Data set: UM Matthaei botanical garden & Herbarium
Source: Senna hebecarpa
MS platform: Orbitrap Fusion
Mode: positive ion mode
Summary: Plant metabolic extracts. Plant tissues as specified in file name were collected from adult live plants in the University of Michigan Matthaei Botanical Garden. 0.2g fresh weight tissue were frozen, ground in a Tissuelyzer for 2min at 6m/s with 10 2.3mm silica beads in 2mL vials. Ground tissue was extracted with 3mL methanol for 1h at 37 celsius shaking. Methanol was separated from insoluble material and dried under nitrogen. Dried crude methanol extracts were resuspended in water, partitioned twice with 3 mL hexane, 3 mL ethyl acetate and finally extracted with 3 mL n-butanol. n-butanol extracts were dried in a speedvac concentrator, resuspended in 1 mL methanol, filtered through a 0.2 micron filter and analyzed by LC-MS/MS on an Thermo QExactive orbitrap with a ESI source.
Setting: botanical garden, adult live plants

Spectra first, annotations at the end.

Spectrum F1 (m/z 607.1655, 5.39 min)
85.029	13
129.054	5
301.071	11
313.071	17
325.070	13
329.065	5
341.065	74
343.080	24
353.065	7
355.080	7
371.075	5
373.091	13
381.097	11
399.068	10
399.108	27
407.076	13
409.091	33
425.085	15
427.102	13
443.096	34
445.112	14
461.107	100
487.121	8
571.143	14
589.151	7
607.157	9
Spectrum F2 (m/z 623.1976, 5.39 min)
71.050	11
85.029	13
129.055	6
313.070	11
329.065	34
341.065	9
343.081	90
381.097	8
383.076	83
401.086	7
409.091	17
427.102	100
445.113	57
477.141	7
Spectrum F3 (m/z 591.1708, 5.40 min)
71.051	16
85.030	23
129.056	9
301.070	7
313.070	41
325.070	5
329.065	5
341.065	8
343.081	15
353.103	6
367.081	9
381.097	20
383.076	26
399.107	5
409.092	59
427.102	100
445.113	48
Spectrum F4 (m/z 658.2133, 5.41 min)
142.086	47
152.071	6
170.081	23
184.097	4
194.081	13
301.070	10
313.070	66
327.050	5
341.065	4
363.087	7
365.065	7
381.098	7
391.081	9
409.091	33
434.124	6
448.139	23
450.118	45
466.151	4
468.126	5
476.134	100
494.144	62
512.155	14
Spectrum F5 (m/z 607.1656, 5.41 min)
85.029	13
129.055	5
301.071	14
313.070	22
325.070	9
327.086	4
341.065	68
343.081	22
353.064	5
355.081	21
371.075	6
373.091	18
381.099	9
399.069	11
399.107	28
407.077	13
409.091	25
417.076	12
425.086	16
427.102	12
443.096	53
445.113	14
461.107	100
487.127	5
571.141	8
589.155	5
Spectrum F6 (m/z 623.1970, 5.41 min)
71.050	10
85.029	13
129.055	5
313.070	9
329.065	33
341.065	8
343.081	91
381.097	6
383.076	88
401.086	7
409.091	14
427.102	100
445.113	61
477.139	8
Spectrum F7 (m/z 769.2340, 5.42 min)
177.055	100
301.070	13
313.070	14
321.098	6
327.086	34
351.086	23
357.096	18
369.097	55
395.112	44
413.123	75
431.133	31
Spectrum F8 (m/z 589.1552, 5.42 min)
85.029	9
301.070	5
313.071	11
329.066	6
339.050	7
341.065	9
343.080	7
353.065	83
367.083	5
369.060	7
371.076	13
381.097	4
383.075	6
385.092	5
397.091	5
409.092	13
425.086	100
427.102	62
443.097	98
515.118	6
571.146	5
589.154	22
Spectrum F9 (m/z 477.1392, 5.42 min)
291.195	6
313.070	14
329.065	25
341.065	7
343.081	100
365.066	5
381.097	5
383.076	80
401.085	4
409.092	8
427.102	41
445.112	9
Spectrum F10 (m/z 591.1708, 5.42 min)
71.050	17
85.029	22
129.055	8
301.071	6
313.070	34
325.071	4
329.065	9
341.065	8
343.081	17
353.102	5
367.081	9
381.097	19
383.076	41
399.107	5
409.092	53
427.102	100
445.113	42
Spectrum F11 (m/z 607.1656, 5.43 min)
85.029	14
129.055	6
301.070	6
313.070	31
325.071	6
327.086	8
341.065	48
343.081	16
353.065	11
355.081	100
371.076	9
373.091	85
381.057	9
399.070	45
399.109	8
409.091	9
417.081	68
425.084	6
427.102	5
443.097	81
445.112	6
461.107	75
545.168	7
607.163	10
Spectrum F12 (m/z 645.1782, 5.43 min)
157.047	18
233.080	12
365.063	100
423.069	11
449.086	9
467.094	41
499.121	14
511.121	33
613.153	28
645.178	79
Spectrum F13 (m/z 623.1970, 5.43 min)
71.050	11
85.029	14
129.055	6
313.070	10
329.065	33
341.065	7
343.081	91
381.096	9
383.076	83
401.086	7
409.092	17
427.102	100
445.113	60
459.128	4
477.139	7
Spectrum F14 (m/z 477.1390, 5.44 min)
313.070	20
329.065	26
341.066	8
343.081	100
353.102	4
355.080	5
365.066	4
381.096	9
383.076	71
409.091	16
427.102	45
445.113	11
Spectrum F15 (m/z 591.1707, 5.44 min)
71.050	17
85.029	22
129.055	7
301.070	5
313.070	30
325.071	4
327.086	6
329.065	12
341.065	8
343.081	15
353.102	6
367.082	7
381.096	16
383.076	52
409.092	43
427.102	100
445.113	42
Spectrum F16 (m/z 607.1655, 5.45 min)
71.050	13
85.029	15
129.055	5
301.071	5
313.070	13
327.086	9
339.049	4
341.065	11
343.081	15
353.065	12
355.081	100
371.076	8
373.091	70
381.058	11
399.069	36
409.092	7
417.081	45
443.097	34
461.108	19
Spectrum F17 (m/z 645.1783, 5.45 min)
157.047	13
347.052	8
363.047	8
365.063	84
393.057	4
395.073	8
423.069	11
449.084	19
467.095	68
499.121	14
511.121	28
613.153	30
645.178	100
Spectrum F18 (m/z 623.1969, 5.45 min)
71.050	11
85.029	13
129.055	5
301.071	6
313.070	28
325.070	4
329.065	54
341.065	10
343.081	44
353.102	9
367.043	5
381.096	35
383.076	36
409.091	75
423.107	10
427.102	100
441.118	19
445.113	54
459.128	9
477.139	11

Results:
F1 (607.1655): Ion C28H31O15+, likely [M+H]+ of C28H30O15; structure open. Likely class: Flavonoids.
Annotated peaks: 85.029: C4H5O2+; 129.054: C6H9O3+; 301.071: C16H13O6+; 313.071: C17H13O6+; 325.070: C18H13O6+; 329.065: C17H13O7+; 341.065: C18H13O7+; 343.080: C18H15O7+; 353.065: C19H13O7+; 355.080: C19H15O7+; 371.075: C19H15O8+; 373.091: C19H17O8+; 381.097: C21H17O7+; 399.108: C21H19O8+; 409.091: C22H17O8+; 425.085: C22H17O9+; 427.102: C22H19O9+; 443.096: C22H19O10+; 445.112: C22H21O10+; 461.107: C22H21O11+; 571.143: C28H27O13+ (loss of 2 H2O)
F2 (623.1976): Ion C29H35O15+, likely [M+H]+ of C29H34O15; structure open. Likely class: Flavonoids.
Annotated peaks: 71.050: C4H7O+; 85.029: C4H5O2+; 129.055: C6H9O3+; 313.070: C17H13O6+; 329.065: C17H13O7+; 341.065: C18H13O7+; 343.081: C18H15O7+; 381.097: C21H17O7+; 383.076: C20H15O8+; 401.086: C20H17O9+; 427.102: C22H19O9+; 445.113: C22H21O10+; 477.141: C23H25O11+
F3 (591.1708): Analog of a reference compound (CC1OC(c2c(O)cc3oc(-c4ccc(O)cc4)cc(=O)c3c2O)C(OC2OC(C)C(O)C(O)C2O)C(O)C1=O); mass difference +30.0106, +CH2O. Ion C28H31O14+, neutral C28H30O14. The formula is firmer than the structure.
Annotated peaks: 301.070: C16H13O6+; 313.070: C17H13O6+; 325.070: C18H13O6+; 329.065: C17H13O7+; 341.065: C18H13O7+; 343.081: C18H15O7+; 353.103: C20H17O6+; 381.097: C21H17O7+; 383.076: C20H15O8+; 399.107: C21H19O8+; 409.092: C22H17O8+; 427.102: C22H19O9+; 445.113: C22H21O10+
F4 (658.2133): Composition C32H36NO14+; not identified further. Estimated probability 0.93.
Annotated peaks: 142.086: C7H12NO2+; 152.071: C8H10NO2+; 170.081: C8H12NO3+; 184.097: C9H14NO3+; 194.081: C10H12NO3+; 301.070: C16H13O6+; 313.070: C17H13O6+; 327.050: C17H11O7+; 341.065: C18H13O7+; 363.087: C21H15O6+; 365.065: C20H13O7+; 381.098: C21H17O7+; 391.081: C22H15O7+; 409.091: C22H17O8+; 434.124: C24H20NO7+; 448.139: C25H22NO7+; 450.118: C24H20NO8+; 466.151: C25H24NO8+; 476.134: C26H22NO8+; 494.144: C26H24NO9+; 512.155: C26H26NO10+
F5 (607.1656): Ion C28H31O15+, likely [M+H]+ of C28H30O15; structure open. Likely class: Flavonoids. Estimated probability 0.99.
Annotated peaks: 85.029: C4H5O2+; 129.055: C6H9O3+; 301.071: C16H13O6+; 313.070: C17H13O6+; 325.070: C18H13O6+; 327.086: C18H15O6+; 341.065: C18H13O7+; 343.081: C18H15O7+; 353.064: C19H13O7+; 355.081: C19H15O7+; 371.075: C19H15O8+; 373.091: C19H17O8+; 381.099: C21H17O7+; 399.107: C21H19O8+; 409.091: C22H17O8+; 425.086: C22H17O9+; 427.102: C22H19O9+; 443.096: C22H19O10+; 445.113: C22H21O10+; 461.107: C22H21O11+; 589.155: C28H29O14+ (loss of H2O)
F6 (623.1970): Composition C29H35O15+; not identified further. This ion alone may not settle the call.
Annotated peaks: 71.050: C4H7O+; 85.029: C4H5O2+; 129.055: C6H9O3+; 313.070: C17H13O6+; 329.065: C17H13O7+; 341.065: C18H13O7+; 343.081: C18H15O7+; 381.097: C21H17O7+; 383.076: C20H15O8+; 401.086: C20H17O9+; 427.102: C22H19O9+; 445.113: C22H21O10+; 477.139: C23H25O11+
F7 (769.2340): Ion C38H41O17+, likely [M+H]+ of C38H40O17; structure open. Likely class: Flavonoids.
Annotated peaks: 177.055: C10H9O3+; 301.070: C16H13O6+; 313.070: C17H13O6+; 321.098: C16H17O7+; 327.086: C18H15O6+; 351.086: C20H15O6+; 357.096: C19H17O7+; 369.097: C20H17O7+; 395.112: C22H19O7+; 413.123: C22H21O8+; 431.133: C22H23O9+
F8 (589.1552): Ion C28H29O14+, likely [M+H]+ of C28H28O14; structure open. Likely class: Flavonoids.
Annotated peaks: 85.029: C4H5O2+; 301.070: C16H13O6+; 313.071: C17H13O6+; 329.066: C17H13O7+; 339.050: C18H11O7+; 341.065: C18H13O7+; 343.080: C18H15O7+; 353.065: C19H13O7+; 367.083: C20H15O7+; 369.060: C19H13O8+; 371.076: C19H15O8+; 381.097: C21H17O7+; 383.075: C20H15O8+; 385.092: C20H17O8+; 397.091: C21H17O8+; 409.092: C22H17O8+; 425.086: C22H17O9+; 427.102: C22H19O9+; 443.097: C22H19O10+; 515.118: C25H23O12+ (loss of C3H6O2); 571.146: C28H27O13+ (loss of H2O); 589.154: C28H29O14+ (precursor)
F9 (477.1392): Composition C23H25O11+; not identified further. Likely class: Flavonoids. Estimated probability 0.99.
Annotated peaks: 313.070: C17H13O6+; 329.065: C17H13O7+; 341.065: C18H13O7+; 343.081: C18H15O7+; 365.066: C20H13O7+; 381.097: C21H17O7+ (loss of C2H8O4); 383.076: C20H15O8+ (loss of C3H10O3); 401.085: C20H17O9+ (loss of C3H8O2); 409.092: C22H17O8+ (loss of CH8O3); 427.102: C22H19O9+ (loss of CH6O2); 445.112: C22H21O10+ (loss of CH4O)
F10 (591.1708): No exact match. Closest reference: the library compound, CC1OC(c2c(O)cc3oc(-c4ccc(O)cc4)cc(=O)c3c2O)C(OC2OC(C)C(O)C(O)C2O)C(O)C1=O ([M+H]+ 561.1603), shifted by +30.0106 (+CH2O). That gives C28H30O14 ([M+H]+). The link is tentative.
Annotated peaks: 71.050: C4H7O+; 85.029: C4H5O2+; 129.055: C6H9O3+; 301.071: C16H13O6+; 313.070: C17H13O6+; 325.071: C18H13O6+; 329.065: C17H13O7+; 341.065: C18H13O7+; 343.081: C18H15O7+; 353.102: C20H17O6+; 381.097: C21H17O7+; 383.076: C20H15O8+; 399.107: C21H19O8+; 409.092: C22H17O8+; 427.102: C22H19O9+; 445.113: C22H21O10+
F11 (607.1656): Ion C28H31O15+, likely [M+H]+ of C28H30O15; structure open.
Annotated peaks: 85.029: C4H5O2+; 129.055: C6H9O3+; 301.070: C16H13O6+; 313.070: C17H13O6+; 325.071: C18H13O6+; 327.086: C18H15O6+; 341.065: C18H13O7+; 343.081: C18H15O7+; 353.065: C19H13O7+; 355.081: C19H15O7+; 371.076: C19H15O8+; 373.091: C19H17O8+; 399.070: C20H15O9+; 399.109: C21H19O8+; 409.091: C22H17O8+; 417.081: C20H17O10+; 427.102: C22H19O9+; 443.097: C22H19O10+; 445.112: C22H21O10+; 461.107: C22H21O11+; 545.168: C27H29O12+ (loss of CH2O3); 607.163: C28H31O15+ (precursor)
F12 (645.1782): Ion C29H34NaO15+, likely [M+Na]+ of C29H34O15; structure open. Likely class: Flavonoids. Estimated probability 0.99.
Annotated peaks: 157.047: C5H10NaO4+; 233.080: C13H13O4+; 365.063: C18H14NaO7+; 423.069: C20H16NaO9+; 449.086: C22H18NaO9+; 467.094: C22H20NaO10+; 499.121: C23H24NaO11+; 511.121: C24H24NaO11+; 613.153: C28H30NaO14+ (loss of CH4O); 645.178: C29H34NaO15+ (precursor)
F13 (623.1970): Ion C29H35O15+, likely [M+H]+ of C29H34O15; structure open. Likely class: Flavonoids.
Annotated peaks: 71.050: C4H7O+; 85.029: C4H5O2+; 129.055: C6H9O3+; 313.070: C17H13O6+; 329.065: C17H13O7+; 341.065: C18H13O7+; 343.081: C18H15O7+; 381.096: C21H17O7+; 383.076: C20H15O8+; 401.086: C20H17O9+; 427.102: C22H19O9+; 445.113: C22H21O10+; 459.128: C23H23O10+; 477.139: C23H25O11+
F14 (477.1390): Composition C23H25O11+; not identified further. Estimated probability 1.00.
Annotated peaks: 313.070: C17H13O6+; 329.065: C17H13O7+; 341.066: C18H13O7+; 343.081: C18H15O7+; 353.102: C20H17O6+; 355.080: C19H15O7+; 365.066: C20H13O7+; 381.096: C21H17O7+ (loss of C2H8O4); 383.076: C20H15O8+ (loss of C3H10O3); 409.091: C22H17O8+ (loss of CH8O3); 427.102: C22H19O9+ (loss of CH6O2); 445.113: C22H21O10+ (loss of CH4O)
F15 (591.1707): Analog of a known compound (CC1OC(c2c(O)cc3oc(-c4ccc(O)cc4)cc(=O)c3c2O)C(OC2OC(C)C(O)C(O)C2O)C(O)C1=O); mass difference +30.0106, +CH2O. That gives C28H30O14 ([M+H]+). The formula is firmer than the structure.
Annotated peaks: 71.050: C4H7O+; 85.029: C4H5O2+; 129.055: C6H9O3+; 301.070: C16H13O6+; 313.070: C17H13O6+; 325.071: C18H13O6+; 327.086: C18H15O6+; 329.065: C17H13O7+; 341.065: C18H13O7+; 343.081: C18H15O7+; 353.102: C20H17O6+; 381.096: C21H17O7+; 383.076: C20H15O8+; 409.092: C22H17O8+; 427.102: C22H19O9+; 445.113: C22H21O10+
F16 (607.1655): Ion C28H31O15+, likely [M+H]+ of C28H30O15; structure open. Likely class: Flavonoids.
Annotated peaks: 71.050: C4H7O+; 85.029: C4H5O2+; 129.055: C6H9O3+; 301.071: C16H13O6+; 313.070: C17H13O6+; 327.086: C18H15O6+; 339.049: C18H11O7+; 341.065: C18H13O7+; 343.081: C18H15O7+; 353.065: C19H13O7+; 355.081: C19H15O7+; 371.076: C19H15O8+; 373.091: C19H17O8+; 409.092: C22H17O8+; 417.081: C20H17O10+; 443.097: C22H19O10+; 461.108: C22H21O11+
F17 (645.1783): Ion C29H34NaO15+, likely [M+Na]+ of C29H34O15; structure open.
Annotated peaks: 157.047: C5H10NaO4+; 347.052: C18H12NaO6+; 363.047: C18H12NaO7+; 365.063: C18H14NaO7+; 393.057: C19H14NaO8+; 395.073: C19H16NaO8+; 423.069: C20H16NaO9+; 449.084: C22H18NaO9+; 467.095: C22H20NaO10+; 499.121: C23H24NaO11+; 511.121: C24H24NaO11+; 613.153: C28H30NaO14+ (loss of CH4O); 645.178: C29H34NaO15+ (precursor)
F18 (623.1969): Ion C29H35O15+, likely [M+H]+ of C29H34O15; structure open. Likely class: Flavonoids.
Annotated peaks: 71.050: C4H7O+; 85.029: C4H5O2+; 129.055: C6H9O3+; 301.071: C16H13O6+; 313.070: C17H13O6+; 325.070: C18H13O6+; 329.065: C17H13O7+; 341.065: C18H13O7+; 343.081: C18H15O7+; 353.102: C20H17O6+; 381.096: C21H17O7+; 383.076: C20H15O8+; 427.102: C22H19O9+; 441.118: C23H21O9+; 445.113: C22H21O10+; 459.128: C23H23O10+; 477.139: C23H25O11+
